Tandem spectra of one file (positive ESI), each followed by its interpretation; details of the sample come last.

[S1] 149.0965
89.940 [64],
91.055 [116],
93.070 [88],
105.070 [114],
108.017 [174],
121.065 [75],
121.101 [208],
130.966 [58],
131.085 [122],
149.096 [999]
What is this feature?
Composition C10H13O+; not identified further. Observed at 1.4 min.
Peak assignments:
149.096 C10H13O+ precursor
131.085 C10H11+ (H2O lost)
121.101 C9H13+ (CO lost)
121.065 C8H9O+ (C2H4 lost)
105.070 C8H9+ (C2H4O lost)
93.070 C7H9+ (C3H4O lost)
91.055 C7H7+ (C3H6O lost)

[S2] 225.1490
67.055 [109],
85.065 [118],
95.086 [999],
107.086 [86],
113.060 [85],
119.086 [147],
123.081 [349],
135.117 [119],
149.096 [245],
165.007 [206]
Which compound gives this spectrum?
Likely formula C13H20O3 ([M+H]+, ion C13H21O3+). Observed at 1.4 min.
Peak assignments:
149.096 C10H13O+ (C3H8O2 lost)
135.117 C10H15+ (C3H6O3 lost)
123.081 C8H11O+
119.086 C9H11+
113.060 C6H9O2+
107.086 C8H11+
95.086 C7H11+
85.065 C5H9O+
67.055 C5H7+

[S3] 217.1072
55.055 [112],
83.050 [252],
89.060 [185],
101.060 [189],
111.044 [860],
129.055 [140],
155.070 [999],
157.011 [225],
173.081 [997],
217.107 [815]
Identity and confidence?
Composition C10H17O5+; not identified further. Observed at 1.5 min.
Peak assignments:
217.107 C10H17O5+ precursor
173.081 C8H13O4+ (C2H4O lost)
155.070 C8H11O3+ (C2H6O2 lost)
129.055 C6H9O3+ (C4H8O2 lost)
111.044 C6H7O2+
101.060 C5H9O2+
89.060 C4H9O2+
83.050 C5H7O+
55.055 C4H7+

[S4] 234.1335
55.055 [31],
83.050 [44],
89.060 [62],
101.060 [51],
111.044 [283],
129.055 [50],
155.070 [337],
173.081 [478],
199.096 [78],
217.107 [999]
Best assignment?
Composition C10H20NO5+; not identified further. Observed at 1.5 min.
Peak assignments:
217.107 C10H17O5+ (NH3 lost)
199.096 C10H15O4+ (H2O + NH3 lost)
173.081 C8H13O4+ (C2H7NO lost)
155.070 C8H11O3+ (C2H9NO2 lost)
129.055 C6H9O3+
111.044 C6H7O2+
101.060 C5H9O2+
89.060 C4H9O2+
83.050 C5H7O+

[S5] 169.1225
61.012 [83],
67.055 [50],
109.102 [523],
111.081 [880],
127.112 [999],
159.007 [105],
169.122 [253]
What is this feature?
Composition C10H17O2+; not identified further. Observed at 1.6 min.
Peak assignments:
169.122 C10H17O2+ precursor
127.112 C8H15O+ (C2H2O lost)
111.081 C7H11O+ (C3H6O lost)
109.102 C8H13+ (C2H4O2 lost)
67.055 C5H7+

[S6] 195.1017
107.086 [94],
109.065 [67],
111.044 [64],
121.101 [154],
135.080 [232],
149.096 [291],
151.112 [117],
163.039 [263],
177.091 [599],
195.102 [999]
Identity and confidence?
Likely formula C11H14O3 ([M+H]+, ion C11H15O3+). Observed at 1.7 min.
Peak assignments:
195.102 C11H15O3+ precursor
177.091 C11H13O2+ (H2O lost)
151.112 C10H15O+ (CO2 lost)
149.096 C10H13O+ (CH2O2 lost)
135.080 C9H11O+ (C2H4O2 lost)
121.101 C9H13+ (C2H2O3 lost)
111.044 C6H7O2+ (C5H8O lost)
109.065 C7H9O+ (C4H6O2 lost)
107.086 C8H11+ (C3H4O3 lost)
Ranked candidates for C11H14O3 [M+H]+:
Dehydrololiolide, (R)-, CC1(C)CC(=O)CC2(C)OC(=O)C=C12 (27%)
not listed (73%)

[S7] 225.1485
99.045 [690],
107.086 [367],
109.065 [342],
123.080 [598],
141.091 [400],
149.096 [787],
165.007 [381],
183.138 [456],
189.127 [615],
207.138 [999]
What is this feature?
Likely formula C13H20O3 ([M+H]+, ion C13H21O3+). Observed at 1.8 min.
Peak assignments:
207.138 C13H19O2+ (H2O lost)
189.127 C13H17O+ (2 H2O lost)
183.138 C11H19O2+ (C2H2O lost)
149.096 C10H13O+ (C3H8O2 lost)
141.091 C8H13O2+ (C5H8O lost)
123.080 C8H11O+
109.065 C7H9O+
107.086 C8H11+
99.045 C5H7O2+

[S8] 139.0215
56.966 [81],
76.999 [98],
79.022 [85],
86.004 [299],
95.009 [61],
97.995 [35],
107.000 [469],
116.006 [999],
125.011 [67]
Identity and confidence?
No confident match or formula. Observed at 1.8 min.

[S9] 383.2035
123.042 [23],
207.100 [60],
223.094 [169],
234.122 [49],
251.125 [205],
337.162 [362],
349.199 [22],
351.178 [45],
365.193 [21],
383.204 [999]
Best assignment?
Likely formula C18H32O7 ([M+Na]+, ion C18H32NaO7+). Observed at 2.0 min.
Peak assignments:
383.204 C18H32NaO7+ precursor
365.193 C18H30NaO6+ (H2O lost)
351.178 C17H28NaO6+ (CH4O lost)
337.162 C16H26NaO6+ (C2H6O lost)
251.125 C12H20NaO4+
223.094 C10H16NaO4+
207.100 C10H16NaO3+
123.042 C5H8NaO2+

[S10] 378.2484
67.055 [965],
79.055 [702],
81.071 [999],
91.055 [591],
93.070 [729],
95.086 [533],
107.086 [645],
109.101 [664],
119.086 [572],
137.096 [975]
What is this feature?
Likely formula C18H32O7 ([M+NH4]+, ion C18H36NO7+). Observed at 2.1 min.
Peak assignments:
137.096 C9H13O+
119.086 C9H11+
109.101 C8H13+
107.086 C8H11+
95.086 C7H11+
93.070 C7H9+
91.055 C7H7+
81.071 C6H9+
79.055 C6H7+
67.055 C5H7+

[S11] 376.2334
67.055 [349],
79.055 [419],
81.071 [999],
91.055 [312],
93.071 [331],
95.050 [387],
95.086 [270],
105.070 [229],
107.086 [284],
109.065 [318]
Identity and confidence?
Likely formula C18H30O7 ([M+NH4]+, ion C18H34NO7+). Observed at 2.6 min.
Peak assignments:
109.065 C7H9O+
107.086 C8H11+
105.070 C8H9+
95.086 C7H11+
95.050 C6H7O+
93.071 C7H9+
91.055 C7H7+
81.071 C6H9+
79.055 C6H7+
67.055 C5H7+

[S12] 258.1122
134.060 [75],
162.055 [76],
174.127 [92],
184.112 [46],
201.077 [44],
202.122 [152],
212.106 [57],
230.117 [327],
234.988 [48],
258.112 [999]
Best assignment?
Composition C15H16NO3+; not identified further. Observed at 2.6 min.
Peak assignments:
258.112 C15H16NO3+ precursor
230.117 C14H16NO2+ (CO lost)
202.122 C13H16NO+ (C2O2 lost)
184.112 C13H14N+ (C2H2O3 lost)
174.127 C12H16N+ (C3O3 lost)
162.055 C9H8NO2+ (C6H8O lost)
134.060 C8H8NO+

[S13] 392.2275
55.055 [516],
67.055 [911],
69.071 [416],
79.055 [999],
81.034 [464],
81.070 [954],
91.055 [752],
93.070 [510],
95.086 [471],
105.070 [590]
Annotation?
Likely formula C18H30O8 ([M+NH4]+, ion C18H34NO8+). Observed at 2.7 min.
Peak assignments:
105.070 C8H9+
95.086 C7H11+
93.070 C7H9+
91.055 C7H7+
81.070 C6H9+
81.034 C5H5O+
79.055 C6H7+
69.071 C5H9+
67.055 C5H7+
55.055 C4H7+

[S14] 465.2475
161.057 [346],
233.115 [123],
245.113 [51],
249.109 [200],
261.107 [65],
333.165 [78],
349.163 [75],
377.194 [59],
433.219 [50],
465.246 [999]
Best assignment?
No annotation. Observed at 2.8 min.

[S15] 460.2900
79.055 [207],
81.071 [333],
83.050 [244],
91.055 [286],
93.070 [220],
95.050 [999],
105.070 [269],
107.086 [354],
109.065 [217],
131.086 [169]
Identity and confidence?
Likely formula C23H38O8 ([M+NH4]+, ion C23H42NO8+). Observed at 2.9 min.
Peak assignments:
131.086 C10H11+
109.065 C7H9O+
107.086 C8H11+
105.070 C8H9+
95.050 C6H7O+
93.070 C7H9+
91.055 C7H7+
83.050 C5H7O+
81.071 C6H9+
79.055 C6H7+

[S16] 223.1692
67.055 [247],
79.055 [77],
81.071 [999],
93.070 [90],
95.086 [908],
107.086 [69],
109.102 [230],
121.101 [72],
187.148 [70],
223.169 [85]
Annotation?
Composition C14H23O2+; not identified further. Observed at 3.0 min.
Peak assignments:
223.169 C14H23O2+ precursor
187.148 C14H19+ (2 H2O lost)
121.101 C9H13+
109.102 C8H13+
107.086 C8H11+
95.086 C7H11+
93.070 C7H9+
81.071 C6H9+
79.055 C6H7+
67.055 C5H7+

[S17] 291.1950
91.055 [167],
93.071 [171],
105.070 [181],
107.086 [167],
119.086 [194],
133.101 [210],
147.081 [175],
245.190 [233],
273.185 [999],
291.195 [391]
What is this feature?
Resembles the [M+H-H2O]+ spectrum of Prostaglandin A1 (CCCCCC(O)C=CC1C=CC(=O)C1CCCCCCC(=O)O, m/z 319.2268); the precursor differs by -C2H4. Ion formula C18H27O3+. The scaffold is a hypothesis. Observed at 3.0 min.
Peak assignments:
291.195 C18H27O3+ precursor
273.185 C18H25O2+ (H2O lost)
245.190 C17H25O+ (CH2O2 lost)
147.081 C10H11O+
133.101 C10H13+
119.086 C9H11+
107.086 C8H11+
105.070 C8H9+
93.071 C7H9+
91.055 C7H7+

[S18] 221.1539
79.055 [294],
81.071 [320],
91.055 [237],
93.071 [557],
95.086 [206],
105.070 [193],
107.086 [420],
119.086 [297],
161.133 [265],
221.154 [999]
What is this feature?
Composition C14H21O2+; not identified further. Observed at 3.1 min.
Peak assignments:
221.154 C14H21O2+ precursor
161.133 C12H17+ (C2H4O2 lost)
119.086 C9H11+
107.086 C8H11+
105.070 C8H9+
95.086 C7H11+
93.071 C7H9+
91.055 C7H7+
81.071 C6H9+
79.055 C6H7+

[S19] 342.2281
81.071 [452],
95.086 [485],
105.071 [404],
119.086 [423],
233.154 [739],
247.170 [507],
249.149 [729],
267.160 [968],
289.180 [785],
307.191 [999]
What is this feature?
Likely formula C18H28O5 ([M+NH4]+, ion C18H32NO5+). Observed at 3.2 min.
Peak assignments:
307.191 C18H27O4+ (H2O + NH3 lost)
289.180 C18H25O3+ (2 H2O + NH3 lost)
267.160 C15H23O4+ (C3H9NO lost)
249.149 C15H21O3+ (C3H11NO2 lost)
247.170 C16H23O2+ (C2H9NO3 lost)
233.154 C15H21O2+
119.086 C9H11+
105.071 C8H9+
95.086 C7H11+
81.071 C6H9+

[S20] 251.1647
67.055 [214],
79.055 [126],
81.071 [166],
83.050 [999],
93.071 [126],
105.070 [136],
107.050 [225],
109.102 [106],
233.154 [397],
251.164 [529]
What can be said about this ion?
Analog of FA 18:4;O; mass difference -42.0470, -C3H6. Ion C15H23O3+, neutral C15H22O3. Suggests C3H6 fewer (shorter chain). The scaffold is a hypothesis. Observed at 3.2 min.
Peak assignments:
251.164 C15H23O3+ precursor
233.154 C15H21O2+ (H2O lost)
109.102 C8H13+
107.050 C7H7O+
105.070 C8H9+
93.071 C7H9+
83.050 C5H7O+
81.071 C6H9+
79.055 C6H7+
67.055 C5H7+

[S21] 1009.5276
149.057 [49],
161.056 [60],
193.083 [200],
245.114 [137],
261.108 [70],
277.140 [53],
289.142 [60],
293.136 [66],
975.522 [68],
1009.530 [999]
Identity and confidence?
No confident match or formula. Observed at 3.2 min.

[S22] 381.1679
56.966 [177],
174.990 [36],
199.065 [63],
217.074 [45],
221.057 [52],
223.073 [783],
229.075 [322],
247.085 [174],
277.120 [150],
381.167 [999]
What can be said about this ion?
Likely formula C18H30O6 ([M+K]+, ion C18H30KO6+). This ion alone may not settle the call. Observed at 3.3 min.
Peak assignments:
381.167 C18H30KO6+ precursor
277.120 C14H22KO3+
223.073 C10H16KO3+
221.057 C10H14KO3+

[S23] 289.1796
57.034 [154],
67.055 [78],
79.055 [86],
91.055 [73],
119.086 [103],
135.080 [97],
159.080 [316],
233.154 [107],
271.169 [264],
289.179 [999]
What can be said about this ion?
Level 3: related to the [M+H-H2O]+ ion of Prostaglandin A1, CCCCCC(O)C=CC1C=CC(=O)C1CCCCCCC(=O)O, with -C2H6 (-30.0470 Da). Ion formula C18H25O3+. The formula is firmer than the structure. Observed at 3.4 min.
Peak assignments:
289.179 C18H25O3+ precursor
271.169 C18H23O2+ (H2O lost)
159.080 C11H11O+
135.080 C9H11O+
119.086 C9H11+
91.055 C7H7+
79.055 C6H7+
67.055 C5H7+

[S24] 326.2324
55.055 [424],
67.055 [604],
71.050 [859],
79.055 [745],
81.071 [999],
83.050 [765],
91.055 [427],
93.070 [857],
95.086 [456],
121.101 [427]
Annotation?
Likely formula C18H28O4 ([M+NH4]+, ion C18H32NO4+). Observed at 3.4 min.
Peak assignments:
121.101 C9H13+
95.086 C7H11+
93.070 C7H9+
91.055 C7H7+
83.050 C5H7O+
81.071 C6H9+
79.055 C6H7+
71.050 C4H7O+
67.055 C5H7+
55.055 C4H7+

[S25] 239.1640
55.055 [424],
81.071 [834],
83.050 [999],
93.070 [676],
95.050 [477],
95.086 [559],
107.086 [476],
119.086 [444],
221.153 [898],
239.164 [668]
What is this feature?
Level 3: related to FA 18:4;O, with -C4H6 (-54.0470 Da). Likely C14H22O3, observed as [M+H]+. The link is tentative. Observed at 3.4 min.
Peak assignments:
239.164 C14H23O3+ precursor
221.153 C14H21O2+ (H2O lost)
119.086 C9H11+
107.086 C8H11+
95.086 C7H11+
95.050 C6H7O+
93.070 C7H9+
83.050 C5H7O+
81.071 C6H9+
55.055 C4H7+

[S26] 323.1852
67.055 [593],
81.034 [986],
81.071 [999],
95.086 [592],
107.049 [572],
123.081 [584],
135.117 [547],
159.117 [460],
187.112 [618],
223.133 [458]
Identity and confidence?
Composition C18H27O5+; not identified further. Observed at 3.4 min.
Peak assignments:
223.133 C13H19O3+
187.112 C13H15O+
159.117 C12H15+
135.117 C10H15+
123.081 C8H11O+
107.049 C7H7O+
95.086 C7H11+
81.071 C6H9+
81.034 C5H5O+
67.055 C5H7+

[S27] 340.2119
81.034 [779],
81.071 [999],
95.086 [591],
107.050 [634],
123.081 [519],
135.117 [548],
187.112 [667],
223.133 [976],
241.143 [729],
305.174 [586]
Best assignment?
Composition C18H30NO5+; not identified further. Observed at 3.4 min.
Peak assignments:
305.174 C18H25O4+ (H2O + NH3 lost)
241.143 C13H21O4+ (C5H9NO lost)
223.133 C13H19O3+
187.112 C13H15O+
135.117 C10H15+
123.081 C8H11O+
107.050 C7H7O+
95.086 C7H11+
81.071 C6H9+
81.034 C5H5O+

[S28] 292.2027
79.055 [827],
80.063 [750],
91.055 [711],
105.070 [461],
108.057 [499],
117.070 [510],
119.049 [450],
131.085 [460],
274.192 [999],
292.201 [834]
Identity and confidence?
Ion C16H26N3O2+; neutral C16H25N3O2, RDBE 6; structure open. Observed at 3.5 min.
Peak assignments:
292.201 C16H26N3O2+ precursor
274.192 C16H24N3O+ (H2O lost)
131.085 C10H11+
119.049 C8H7O+
117.070 C9H9+
105.070 C8H9+
91.055 C7H7+
79.055 C6H7+

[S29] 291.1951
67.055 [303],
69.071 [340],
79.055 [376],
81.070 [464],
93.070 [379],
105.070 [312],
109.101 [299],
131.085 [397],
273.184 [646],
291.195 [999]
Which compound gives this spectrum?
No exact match. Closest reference: FA 18:4;O ([M+H]+ 293.2111), shifted by -2.0157 (-H2). So [M+H]+ of C18H26O3. Suggests two fewer hydrogens (one more ring or double bond). The link is tentative. Observed at 3.5 min.
Peak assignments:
291.195 C18H27O3+ precursor
273.184 C18H25O2+ (H2O lost)
131.085 C10H11+
109.101 C8H13+
105.070 C8H9+
93.070 C7H9+
81.070 C6H9+
79.055 C6H7+
69.071 C5H9+
67.055 C5H7+

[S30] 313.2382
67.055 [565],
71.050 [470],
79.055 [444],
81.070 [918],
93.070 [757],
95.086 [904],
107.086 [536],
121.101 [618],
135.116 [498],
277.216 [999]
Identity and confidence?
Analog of FA 18:2;O; mass difference +15.9949, +O. That gives C18H32O4 ([M+H]+). Likely change: an extra oxygen (hydroxylated or oxidized form). The scaffold is a hypothesis. Observed at 3.6 min.
Peak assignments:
277.216 C18H29O2+ (2 H2O lost)
135.116 C10H15+
121.101 C9H13+
107.086 C8H11+
95.086 C7H11+
93.070 C7H9+
81.070 C6H9+
79.055 C6H7+
71.050 C4H7O+
67.055 C5H7+

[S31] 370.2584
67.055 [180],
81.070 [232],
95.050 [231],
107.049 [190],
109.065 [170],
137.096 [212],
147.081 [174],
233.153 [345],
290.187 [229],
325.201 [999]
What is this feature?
Composition C20H36NO5+; not identified further. Observed at 3.6 min.
Peak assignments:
325.201 C18H29O5+ (C2H7N lost)
147.081 C10H11O+
137.096 C9H13O+
109.065 C7H9O+
107.049 C7H7O+
95.050 C6H7O+
81.070 C6H9+
67.055 C5H7+

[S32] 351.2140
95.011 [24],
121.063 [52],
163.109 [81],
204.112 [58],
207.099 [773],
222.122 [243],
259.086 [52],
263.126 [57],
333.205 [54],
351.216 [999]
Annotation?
Likely formula C18H32O5 ([M+Na]+, ion C18H32NaO5+). Observed at 3.6 min.
Peak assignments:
351.216 C18H32NaO5+ precursor
333.205 C18H30NaO4+ (H2O lost)
263.126 C13H20NaO4+ (C5H12O lost)
207.099 C10H16NaO3+
163.109 C9H16NaO+
121.063 C6H10NaO+

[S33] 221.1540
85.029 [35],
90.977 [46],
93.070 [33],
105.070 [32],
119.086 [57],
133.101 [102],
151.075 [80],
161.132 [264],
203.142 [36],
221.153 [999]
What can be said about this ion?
Composition C14H21O2+; not identified further. Observed at 3.7 min.
Peak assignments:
221.153 C14H21O2+ precursor
203.142 C14H19O+ (H2O lost)
161.132 C12H17+ (C2H4O2 lost)
151.075 C9H11O2+ (C5H10 lost)
133.101 C10H13+ (C4H8O2 lost)
119.086 C9H11+
105.070 C8H9+
93.070 C7H9+
85.029 C4H5O2+

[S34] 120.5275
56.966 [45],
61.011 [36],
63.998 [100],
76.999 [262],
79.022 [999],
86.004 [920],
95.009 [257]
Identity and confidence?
Unknown. Observed at 3.7 min.

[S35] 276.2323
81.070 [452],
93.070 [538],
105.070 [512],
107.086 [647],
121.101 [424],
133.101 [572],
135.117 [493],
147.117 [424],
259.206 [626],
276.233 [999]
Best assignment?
Composition C18H30NO+; not identified further. Observed at 3.7 min.
Peak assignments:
276.233 C18H30NO+ precursor
259.206 C18H27O+ (NH3 lost)
147.117 C11H15+
135.117 C10H15+
133.101 C10H13+
121.101 C9H13+
107.086 C8H11+
105.070 C8H9+
93.070 C7H9+
81.070 C6H9+

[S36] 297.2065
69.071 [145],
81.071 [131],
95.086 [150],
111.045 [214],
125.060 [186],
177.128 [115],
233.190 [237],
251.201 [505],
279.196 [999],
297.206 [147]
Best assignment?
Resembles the [M+H-H2O]+ spectrum of 2-(6-hydroxy-6-methyloctyl)-2H-furan-5-one (CCC(C)(O)CCCCCC1C=CC(=O)O1, m/z 209.1536); the precursor differs by +C4H8O2. Ion formula C17H29O4+. The scaffold is a hypothesis. Observed at 3.8 min.
Peak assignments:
297.206 C17H29O4+ precursor
279.196 C17H27O3+ (H2O lost)
251.201 C16H27O2+ (CH2O2 lost)
125.060 C7H9O2+
95.086 C7H11+
81.071 C6H9+
69.071 C5H9+

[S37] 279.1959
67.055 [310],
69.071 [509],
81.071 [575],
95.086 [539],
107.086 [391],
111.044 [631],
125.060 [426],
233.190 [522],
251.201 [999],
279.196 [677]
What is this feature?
Composition C17H27O3+; not identified further. Co-elutes with S36, which gives this ion as a fragment: possibly formed in the source. Observed at 3.8 min.
Peak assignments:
279.196 C17H27O3+ precursor
251.201 C16H27O2+ (CO lost)
233.190 C16H25O+ (CH2O2 lost)
125.060 C7H9O2+
111.044 C6H7O2+
107.086 C8H11+
95.086 C7H11+
81.071 C6H9+
69.071 C5H9+
67.055 C5H7+

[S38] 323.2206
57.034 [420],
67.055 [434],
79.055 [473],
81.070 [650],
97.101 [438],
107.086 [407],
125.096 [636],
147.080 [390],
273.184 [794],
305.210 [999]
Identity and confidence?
Composition C19H31O4+; not identified further. Observed at 3.9 min.
Peak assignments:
305.210 C19H29O3+ (H2O lost)
147.080 C10H11O+
125.096 C8H13O+
107.086 C8H11+
97.101 C7H13+
81.070 C6H9+
79.055 C6H7+
67.055 C5H7+
57.034 C3H5O+

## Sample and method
Species: Alocasia macrorrhizos
Acquired on: Q Exactive
Preparation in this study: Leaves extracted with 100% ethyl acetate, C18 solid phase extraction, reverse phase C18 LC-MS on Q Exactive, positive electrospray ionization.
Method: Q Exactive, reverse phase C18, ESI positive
Extract: ethyl acetate (100%)
Material: leaves
Project: sdiv ecometabolomics toydataset
MassIVE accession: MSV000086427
